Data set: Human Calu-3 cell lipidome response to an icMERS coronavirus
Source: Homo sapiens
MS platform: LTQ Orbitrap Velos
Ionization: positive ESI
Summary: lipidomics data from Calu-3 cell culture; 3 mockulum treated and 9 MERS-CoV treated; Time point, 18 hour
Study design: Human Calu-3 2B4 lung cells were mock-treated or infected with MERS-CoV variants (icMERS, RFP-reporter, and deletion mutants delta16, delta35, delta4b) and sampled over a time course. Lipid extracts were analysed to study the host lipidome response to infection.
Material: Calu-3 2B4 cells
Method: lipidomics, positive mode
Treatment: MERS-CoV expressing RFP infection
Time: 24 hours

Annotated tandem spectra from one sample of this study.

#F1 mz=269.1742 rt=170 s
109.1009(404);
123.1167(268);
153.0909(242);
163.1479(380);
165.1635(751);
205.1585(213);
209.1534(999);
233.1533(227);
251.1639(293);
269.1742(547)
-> Composition C15H25O4+; not identified further.
Peak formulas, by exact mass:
  109.1009 C8H13+
  123.1167 C9H15+
  153.0909 C9H13O2+
  163.1479 C12H19+
  165.1635 C12H21+
  205.1585 C14H21O+ (loss of CH2O2 + H2O)
  209.1534 C13H21O2+ (loss of C2H4O2)
  233.1533 C15H21O2+ (loss of 2 H2O)
  251.1639 C15H23O3+ (loss of H2O)
  269.1742 precursor

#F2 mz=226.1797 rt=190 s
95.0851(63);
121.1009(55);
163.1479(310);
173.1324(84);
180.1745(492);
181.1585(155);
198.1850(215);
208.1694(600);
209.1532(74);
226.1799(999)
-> Composition C13H24NO2+; not identified further.
Peak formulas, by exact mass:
  95.0851 C7H11+
  121.1009 C9H13+
  163.1479 C12H19+ (loss of CH5NO2)
  173.1324 C13H17+ (loss of 2 H2O + NH3)
  180.1745 C12H22N+ (loss of CH2O2)
  181.1585 C12H21O+ (loss of CH3NO)
  198.1850 C12H24NO+ (loss of CO)
  208.1694 C13H22NO+ (loss of H2O)
  209.1532 C13H21O2+ (loss of NH3)
  226.1799 precursor

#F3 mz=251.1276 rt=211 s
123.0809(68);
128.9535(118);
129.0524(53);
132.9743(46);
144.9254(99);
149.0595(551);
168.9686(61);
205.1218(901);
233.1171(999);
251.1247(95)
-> Ion C14H19O4+, likely [M+H]+ of C14H18O4; structure open. Class: Organooxygen compounds.
Structure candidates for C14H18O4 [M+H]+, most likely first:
  5-(4-ethoxyphenyl)-3-methyl-5-oxopentanoic acid, CCOc1ccc(C(=O)CC(C)CC(=O)O)cc1 (0.22)
  6-(4-ethoxyphenyl)-6-oxohexanoic acid, CCOc1ccc(C(=O)CCCCC(=O)O)cc1 (0.17)
  something else (0.61)
Peak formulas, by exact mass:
  123.0809 C8H11O+
  149.0595 C9H9O2+
  205.1218 C13H17O2+ (loss of CH2O2)
  233.1171 C14H17O3+ (loss of H2O)
  251.1247 precursor

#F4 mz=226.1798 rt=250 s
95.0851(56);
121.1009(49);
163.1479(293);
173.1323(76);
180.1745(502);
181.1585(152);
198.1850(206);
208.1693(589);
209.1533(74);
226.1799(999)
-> Composition C13H24NO2+; not identified further.
Peak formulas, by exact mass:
  95.0851 C7H11+
  121.1009 C9H13+
  163.1479 C12H19+ (loss of CH5NO2)
  173.1323 C13H17+ (loss of 2 H2O + NH3)
  180.1745 C12H22N+ (loss of CH2O2)
  181.1585 C12H21O+ (loss of CH3NO)
  198.1850 C12H24NO+ (loss of CO)
  208.1693 C13H22NO+ (loss of H2O)
  209.1533 C13H21O2+ (loss of NH3)
  226.1799 precursor

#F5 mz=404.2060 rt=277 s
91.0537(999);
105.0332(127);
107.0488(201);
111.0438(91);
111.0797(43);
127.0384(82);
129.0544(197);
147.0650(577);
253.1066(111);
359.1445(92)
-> Composition C22H30NO6+; not identified further.
Peak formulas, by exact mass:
  91.0537 C7H7+
  105.0332 C7H5O+
  107.0488 C7H7O+
  111.0438 C6H7O2+
  111.0797 C7H11O+
  127.0384 C6H7O3+
  129.0544 C6H9O3+
  147.0650 C6H11O4+
  253.1066 C13H17O5+

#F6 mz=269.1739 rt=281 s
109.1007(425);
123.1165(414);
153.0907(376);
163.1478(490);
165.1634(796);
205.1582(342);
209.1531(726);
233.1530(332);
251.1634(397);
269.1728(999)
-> Composition C15H25O4+; not identified further.
Peak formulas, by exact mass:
  109.1007 C8H13+
  123.1165 C9H15+
  153.0907 C9H13O2+
  163.1478 C12H19+
  165.1634 C12H21+
  205.1582 C14H21O+ (loss of CH2O2 + H2O)
  209.1531 C13H21O2+ (loss of C2H4O2)
  233.1530 C15H21O2+ (loss of 2 H2O)
  251.1634 C15H23O3+ (loss of H2O)
  269.1728 precursor

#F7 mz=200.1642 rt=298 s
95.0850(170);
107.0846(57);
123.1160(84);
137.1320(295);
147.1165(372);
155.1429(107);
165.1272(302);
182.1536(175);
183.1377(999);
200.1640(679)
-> Composition C11H22NO2+; not identified further.
Peak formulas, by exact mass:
  95.0850 C7H11+
  107.0846 C8H11+ (loss of C3H11NO2)
  123.1160 C9H15+ (loss of C2H7NO2)
  137.1320 C10H17+ (loss of CH5NO2)
  147.1165 C11H15+ (loss of 2 H2O + NH3)
  155.1429 C10H19O+ (loss of CH3NO)
  165.1272 C11H17O+ (loss of H2O + NH3)
  182.1536 C11H20NO+ (loss of H2O)
  183.1377 C11H19O2+ (loss of NH3)
  200.1640 precursor

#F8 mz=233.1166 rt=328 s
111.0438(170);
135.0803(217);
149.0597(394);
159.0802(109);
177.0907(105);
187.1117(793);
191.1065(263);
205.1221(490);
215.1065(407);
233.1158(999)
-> Ion C14H17O3+, likely [M+H]+ of C14H16O3; structure open.
Peak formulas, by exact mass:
  111.0438 C6H7O2+
  135.0803 C9H11O+ (loss of C5H6O2)
  149.0597 C9H9O2+ (loss of C5H8O)
  159.0802 C11H11O+ (loss of C3H6O2)
  177.0907 C11H13O2+ (loss of C3H4O)
  187.1117 C13H15O+ (loss of CH2O2)
  191.1065 C12H15O2+ (loss of C2H2O)
  205.1221 C13H17O2+ (loss of CO)
  215.1065 C14H15O2+ (loss of H2O)
  233.1158 precursor

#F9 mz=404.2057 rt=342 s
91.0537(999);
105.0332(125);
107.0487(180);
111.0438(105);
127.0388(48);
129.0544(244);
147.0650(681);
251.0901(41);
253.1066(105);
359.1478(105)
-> Composition C22H30NO6+; not identified further.
Peak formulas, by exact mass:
  91.0537 C7H7+
  105.0332 C7H5O+
  107.0487 C7H7O+
  111.0438 C6H7O2+
  127.0388 C6H7O3+
  129.0544 C6H9O3+
  147.0650 C6H11O4+
  251.0901 C13H15O5+
  253.1066 C13H17O5+
  359.1478 C20H23O6+ (loss of C2H7N)

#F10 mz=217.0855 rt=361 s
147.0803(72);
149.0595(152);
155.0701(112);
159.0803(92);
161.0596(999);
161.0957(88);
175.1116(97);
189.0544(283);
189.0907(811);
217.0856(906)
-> Composition C13H13O3+; not identified further.
Peak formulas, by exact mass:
  147.0803 C10H11O+ (loss of C3H2O2)
  149.0595 C9H9O2+ (loss of C4H4O)
  159.0803 C11H11O+ (loss of C2H2O2)
  161.0596 C10H9O2+ (loss of C3H4O)
  161.0957 C11H13O+ (loss of C2O2)
  189.0544 C11H9O3+ (loss of C2H4)
  189.0907 C12H13O2+ (loss of CO)
  217.0856 precursor

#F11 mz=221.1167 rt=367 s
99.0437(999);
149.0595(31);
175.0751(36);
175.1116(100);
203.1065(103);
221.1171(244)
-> Composition C13H17O3+; not identified further.
Peak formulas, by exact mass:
  99.0437 C5H7O2+
  175.1116 C12H15O+ (loss of CH2O2)
  203.1065 C13H15O2+ (loss of H2O)
  221.1171 precursor

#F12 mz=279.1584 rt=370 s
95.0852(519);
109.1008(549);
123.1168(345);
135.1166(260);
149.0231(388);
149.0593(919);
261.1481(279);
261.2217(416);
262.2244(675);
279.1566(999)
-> Composition C16H23O4+; not identified further.
Peak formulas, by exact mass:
  95.0852 C7H11+
  109.1008 C8H13+
  123.1168 C9H15+
  135.1166 C10H15+
  149.0231 C8H5O3+
  149.0593 C9H9O2+
  261.1481 C16H21O3+ (loss of H2O)
  279.1566 precursor

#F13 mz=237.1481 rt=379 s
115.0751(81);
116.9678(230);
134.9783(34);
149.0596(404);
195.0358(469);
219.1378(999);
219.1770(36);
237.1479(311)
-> Ion C14H21O3+, likely [M+H]+ of C14H20O3; structure open. Class: Organooxygen compounds.
Peak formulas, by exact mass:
  115.0751 C6H11O2+
  149.0596 C9H9O2+ (loss of C5H12O)
  219.1378 C14H19O2+ (loss of H2O)
  237.1479 precursor

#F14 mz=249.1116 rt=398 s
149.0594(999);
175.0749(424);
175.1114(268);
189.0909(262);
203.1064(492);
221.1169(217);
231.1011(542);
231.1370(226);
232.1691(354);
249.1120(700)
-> Composition C14H17O4+; not identified further.
Peak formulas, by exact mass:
  149.0594 C9H9O2+
  175.0749 C11H11O2+ (loss of C3H6O2)
  175.1114 C12H15O+ (loss of C2H2O3)
  189.0909 C12H13O2+ (loss of C2H4O2)
  203.1064 C13H15O2+ (loss of CH2O2)
  221.1169 C13H17O3+ (loss of CO)
  231.1011 C14H15O3+ (loss of H2O)
  249.1120 precursor

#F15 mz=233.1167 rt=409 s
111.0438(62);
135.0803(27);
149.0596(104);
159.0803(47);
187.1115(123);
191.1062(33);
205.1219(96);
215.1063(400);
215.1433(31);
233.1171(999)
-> Composition C14H17O3+; not identified further.
Peak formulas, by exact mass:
  111.0438 C6H7O2+
  135.0803 C9H11O+ (loss of C5H6O2)
  149.0596 C9H9O2+ (loss of C5H8O)
  159.0803 C11H11O+ (loss of C3H6O2)
  187.1115 C13H15O+ (loss of CH2O2)
  191.1062 C12H15O2+ (loss of C2H2O)
  205.1219 C13H17O2+ (loss of CO)
  215.1063 C14H15O2+ (loss of H2O)
  233.1171 precursor

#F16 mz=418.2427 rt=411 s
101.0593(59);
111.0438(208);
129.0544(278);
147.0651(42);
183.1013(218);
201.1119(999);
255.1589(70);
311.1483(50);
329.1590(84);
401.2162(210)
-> [M+NH4]+ of C20H32O8. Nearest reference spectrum (AA-BD)2 cylic, O=C1CCCCC(=O)OCCCCOC(=O)CCCCC(=O)OCCCCO1; the fit is partial, so an isomer is as likely.
Peak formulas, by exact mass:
  101.0593 C5H9O2+
  111.0438 C6H7O2+
  129.0544 C6H9O3+
  147.0651 C6H11O4+
  183.1013 C10H15O3+
  201.1119 C10H17O4+
  255.1589 C14H23O4+
  401.2162 C20H33O8+ (loss of NH3)

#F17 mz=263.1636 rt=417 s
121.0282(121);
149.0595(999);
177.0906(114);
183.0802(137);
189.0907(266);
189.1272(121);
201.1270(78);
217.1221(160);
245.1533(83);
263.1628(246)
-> Ion C16H23O3+, likely [M+H]+ of C16H22O3; structure open.
Peak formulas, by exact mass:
  121.0282 C7H5O2+
  149.0595 C9H9O2+
  177.0906 C11H13O2+ (loss of C5H10O)
  183.0802 C13H11O+ (loss of C3H12O2)
  189.0907 C12H13O2+ (loss of C4H10O)
  189.1272 C13H17O+ (loss of C3H6O2)
  201.1270 C14H17O+ (loss of C2H6O2)
  217.1221 C14H17O2+ (loss of C2H6O)
  245.1533 C16H21O2+ (loss of H2O)
  263.1628 precursor

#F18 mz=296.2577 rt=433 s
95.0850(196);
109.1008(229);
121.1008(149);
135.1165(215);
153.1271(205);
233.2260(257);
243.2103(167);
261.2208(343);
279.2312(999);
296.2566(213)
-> Composition C18H34NO2+; not identified further.
Peak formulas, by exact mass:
  95.0850 C7H11+
  109.1008 C8H13+
  121.1008 C9H13+
  135.1165 C10H15+
  153.1271 C10H17O+
  233.2260 C17H29+ (loss of CH5NO2)
  243.2103 C18H27+ (loss of 2 H2O + NH3)
  261.2208 C18H29O+ (loss of H2O + NH3)
  279.2312 C18H31O2+ (loss of NH3)
  296.2566 precursor

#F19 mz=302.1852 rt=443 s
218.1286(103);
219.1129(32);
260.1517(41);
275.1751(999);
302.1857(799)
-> Ion C17H24N3O2+, likely [M+H]+ of C17H23N3O2; structure open.
Peak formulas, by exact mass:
  218.1286 C12H16N3O+ (loss of C5H8O)
  275.1751 C16H23N2O2+ (loss of HCN)
  302.1857 precursor

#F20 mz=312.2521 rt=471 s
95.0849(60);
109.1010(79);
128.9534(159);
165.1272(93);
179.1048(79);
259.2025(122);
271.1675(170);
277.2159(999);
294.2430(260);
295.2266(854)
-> Composition C18H34NO3+; not identified further.
Peak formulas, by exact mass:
  95.0849 C7H11+
  109.1010 C8H13+
  165.1272 C11H17O+
  277.2159 C18H29O2+ (loss of H2O + NH3)
  294.2430 C18H32NO2+ (loss of H2O)
  295.2266 C18H31O3+ (loss of NH3)
